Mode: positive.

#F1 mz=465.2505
120.0808[12%]; 130.0653[10%] = C9H8N+; 132.0810[14%] = C9H10N+; 141.1024[100%] = C7H13N2O+; 159.0919[24%] = C10H11N2+; 187.0868[28%] = C11H11N2O+; 192.1022[44%] = C11H14NO2+; 193.0974[8%] = C10H13N2O2+; 193.1057[7%]; 233.1652[5%] = C14H21N2O+; 245.1136[13%]; 272.1761[57%] = C16H22N3O+; 273.1802[7%]; 300.1711[26%] = C17H22N3O2+; 305.1875[8%]; 335.1394[35%] = C20H19N2O3+; 352.1661[14%] = C20H22N3O3+; 364.2216[13%]
ID: Ion C26H33N4O4+, likely [M+H]+ of C26H32N4O4; structure open. Likely class: Polypeptides. RT 234 s.
Candidates for C26H32N4O4 [M+H]+, with the chance of each: CCC(C)C(N)C(=O)NC(Cc1c[nH]c2ccccc12)C(=O)NC(Cc1ccccc1)C(=O)O 53%; CC(C)CC(N)C(=O)NC(Cc1c[nH]c2ccccc12)C(=O)NC(Cc1ccccc1)C(=O)O 4%; none of these 43%

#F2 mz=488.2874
120.0810[2%]; 130.0653[6%] = C9H8N+; 132.0809[13%] = C9H10N+; 132.1021[2%]; 159.0919[2%]; 187.0869[10%] = C11H11N2O+; 199.0869[2%]; 199.1807[2%]; 216.1136[29%] = C12H14N3O+; 217.1175[2%]; 240.1346[5%] = C11H18N3O3+; 244.1085[100%] = C13H14N3O2+; 245.1122[8%]; 245.1863[30%] = C12H25N2O3+; 246.1899[2%]; 312.1713[3%]; 324.1923[1%]; 357.1928[5%] = C19H25N4O3+
ID: Ion C25H38N5O5+, likely [M+H]+ of C25H37N5O5; structure open. RT 240 s.

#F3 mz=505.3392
120.0809[100%]; 132.1021[5%] = C6H14NO2+; 143.1180[7%] = C7H15N2O+; 166.0864[4%]; 171.1131[6%] = C8H15N2O2+; 189.1236[5%] = C8H17N2O3+; 199.1807[58%] = C11H23N2O+; 200.1839[4%]; 205.0974[15%] = C11H13N2O2+; 227.1757[49%] = C12H23N2O2+; 228.1790[4%]; 233.1650[14%] = C14H21N2O+; 261.1600[11%] = C15H21N2O2+; 273.1599[5%] = C16H21N2O2+; 279.1707[63%] = C15H23N2O3+; 280.1743[6%]; 318.1816[3%]; 336.1922[10%] = C17H26N3O4+
ID: Ion C27H45N4O5+, likely [M+H]+ of C27H44N4O5; structure open. Likely class: Polypeptides. RT 242 s.

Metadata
Organism or sample type: Rhodococcus sp. OK270
Acquired on: Q Exactive
This injection: material: culture supernatant; strain: Rhodococcus sp. OK270; medium: R2A; extract: methanol-water (1:1); method: C18 reverse phase, positive mode, Q Exactive
Title: Populus trees 153 microbial isolates
